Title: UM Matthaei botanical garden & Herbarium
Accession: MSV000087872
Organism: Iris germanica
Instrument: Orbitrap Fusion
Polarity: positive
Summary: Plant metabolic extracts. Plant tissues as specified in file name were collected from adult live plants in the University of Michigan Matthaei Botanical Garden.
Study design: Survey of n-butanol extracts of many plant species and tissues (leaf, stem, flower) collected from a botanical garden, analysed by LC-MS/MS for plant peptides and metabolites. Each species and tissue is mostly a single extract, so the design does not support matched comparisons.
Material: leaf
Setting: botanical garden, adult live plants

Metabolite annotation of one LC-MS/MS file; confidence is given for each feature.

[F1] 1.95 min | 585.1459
423.0914 : 100 C19H19O11+
405.0809 : 67 C19H17O10+
303.0494 : 64 C15H11O7+
387.0702 : 42 C19H15O9+
327.0493 : 39 C17H11O7+
273.0388 : 32 C14H9O6+
585.1447 : 30 C25H29O16+ precursor
357.0599 : 27 C18H13O8+
369.0601 : 23
285.0390 : 12 C15H9O6+
Assignment: Composition C25H29O16+; not identified further. Likely class: Benzopyrans. Estimated probability 1.00.

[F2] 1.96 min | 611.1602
329.0649 : 100 C17H13O7+
353.0653 : 71 C19H13O7+
413.0862 : 56 C21H17O9+
395.0749 : 53
299.0547 : 53 C16H11O6+
431.0970 : 44 C21H19O10+
383.0757 : 42 C20H15O8+
491.1183 : 30 C23H23O12+
515.1188 : 25 C25H23O12+ (loss of C2H8O4)
545.1279 : 24 C26H25O13+ (loss of CH6O3)
Assignment: Composition C27H31O16+; not identified further. Likely class: Flavonoids. Estimated probability 1.00.

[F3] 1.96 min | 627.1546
465.1021 : 100 C21H21O12+
387.0704 : 22 C19H15O9+
627.1536 : 21 C27H31O17+ precursor
447.0915 : 20 C21H19O11+
399.0702 : 13 C20H15O9+
357.0599 : 13 C18H13O8+
369.0593 : 12 C19H13O8+
273.0387 : 12 C14H9O6+
405.0806 : 10 C19H17O10+
345.0596 : 9 C17H13O8+
Assignment: Ion C27H31O17+, likely [M+H]+ of C27H30O17; structure open. Likely class: Benzopyrans. Estimated probability 0.99.

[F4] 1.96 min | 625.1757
367.0811 : 100 C20H15O7+
313.0700 : 95 C17H13O6+
343.0805 : 90 C18H15O7+
475.1227 : 88 C23H23O11+
427.1021 : 86 C22H19O9+
409.0906 : 76
589.1544 : 72 C28H29O14+ (loss of 2 H2O)
607.1647 : 71 C28H31O15+ (loss of H2O)
529.1350 : 71 C26H25O12+ (loss of C2H8O4)
559.1453 : 65 C27H27O13+ (loss of CH6O3)
Assignment: Composition C28H33O16+; not identified further. Likely class: Flavonoids. Estimated probability 1.00.

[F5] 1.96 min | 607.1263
607.1259 : 100 C25H28NaO16+ precursor
445.0728 : 27 C19H18NaO11+
275.0729 : 23 C9H16NaO8+
589.1126 : 16
305.0837 : 11 C10H18NaO9+
427.0630 : 8 C19H16NaO10+
301.2122 : 8
302.2158 : 5
82.9088 : 3
189.9841 : 2
Assignment: Ion C25H28NaO16+, likely [M+Na]+ of C25H28O16; structure open. Likely class: Benzopyrans. Estimated probability 0.96.
Chance of each structure for C25H28O16 [M+Na]+: O=c1c2cc(O)c(O)cc2oc2cc(O)c(C3OC(COC4OC(CO)C(O)C(O)C4O)C(O)C(O)C3O)c(O)c12 (in silico) (0.11); other (0.89)

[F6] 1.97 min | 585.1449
423.0914 : 100 C19H19O11+
303.0496 : 78 C15H11O7+
405.0811 : 64 C19H17O10+
327.0494 : 48 C17H11O7+
387.0708 : 46 C19H15O9+
273.0388 : 34 C14H9O6+
585.1444 : 27 C25H29O16+ precursor
357.0591 : 25 C18H13O8+
369.0598 : 25
285.0390 : 14 C15H9O6+
Assignment: Composition C25H29O16+; not identified further. Likely class: Benzopyrans. Estimated probability 1.00.

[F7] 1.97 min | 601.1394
319.0442 : 100 C15H11O8+
343.0445 : 58 C17H11O8+
289.0333 : 51 C14H9O7+
439.0851 : 48
85.0288 : 41 C4H5O2+
403.0647 : 29 C19H15O10+
385.0544 : 29
421.0750 : 27 C19H17O11+
301.0342 : 24 C15H9O7+
373.0548 : 21 C18H13O9+
Assignment: Ion C25H29O17+, likely [M+H]+ of C25H28O17; structure open. Likely class: Benzopyrans. Estimated probability 0.99.

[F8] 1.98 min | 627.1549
465.1021 : 100 C21H21O12+
387.0703 : 20 C19H15O9+
447.0915 : 20 C21H19O11+
627.1544 : 19 C27H31O17+ precursor
399.0708 : 12 C20H15O9+
357.0596 : 12 C18H13O8+
273.0388 : 12 C14H9O6+
369.0596 : 10 C19H13O8+
303.0494 : 9 C15H11O7+
405.0811 : 9 C19H17O10+
Assignment: Ion C27H31O17+, likely [M+H]+ of C27H30O17; structure open. Likely class: Benzopyrans. Estimated probability 0.99.

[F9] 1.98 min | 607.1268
607.1255 : 100 C25H28NaO16+ precursor
445.0728 : 34 C19H18NaO11+
275.0729 : 20 C9H16NaO8+
589.1175 : 17 C25H26NaO15+ (loss of H2O)
305.0836 : 13 C10H18NaO9+
427.0613 : 11
302.2148 : 6
301.2105 : 5
487.0786 : 5
247.8406 : 3
Assignment: Ion C25H28NaO16+, likely [M+Na]+ of C25H28O16; structure open. Likely class: Benzopyrans. Estimated probability 0.95.
Chance of each structure for C25H28O16 [M+Na]+: O=c1c2cc(O)c(O)cc2oc2cc(O)c(C3OC(COC4OC(CO)C(O)C(O)C4O)C(O)C(O)C3O)c(O)c12 (in silico) (0.11); other (0.89)

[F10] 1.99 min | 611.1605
329.0656 : 100 C17H13O7+
353.0652 : 79 C19H13O7+
299.0540 : 62 C16H11O6+
491.1161 : 56
395.0753 : 55
413.0865 : 54 C21H17O9+
431.0950 : 49
461.1070 : 40 C22H21O11+
383.0763 : 36 C20H15O8+
545.1296 : 27 C26H25O13+ (loss of CH6O3)
Assignment: Composition C27H31O16+; not identified further. Estimated probability 1.00.

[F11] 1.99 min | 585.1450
423.0914 : 100 C19H19O11+
303.0494 : 79 C15H11O7+
405.0810 : 65 C19H17O10+
387.0702 : 42 C19H15O9+
327.0494 : 42 C17H11O7+
273.0388 : 31 C14H9O6+
585.1439 : 29 C25H29O16+ precursor
357.0598 : 25 C18H13O8+
369.0597 : 25
285.0387 : 12 C15H9O6+
Assignment: Composition C25H29O16+; not identified further. Likely class: Benzopyrans. Estimated probability 1.00.

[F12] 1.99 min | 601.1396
319.0441 : 100 C15H11O8+
439.0843 : 52
289.0332 : 48 C14H9O7+
85.0289 : 40 C4H5O2+
343.0436 : 39 C17H11O8+
403.0651 : 28 C19H15O10+
421.0750 : 25 C19H17O11+
301.0345 : 24 C15H9O7+
385.0540 : 22
373.0552 : 17 C18H13O9+
Assignment: Ion C25H29O17+, likely [M+H]+ of C25H28O17; structure open. Likely class: Benzopyrans. Estimated probability 0.99.
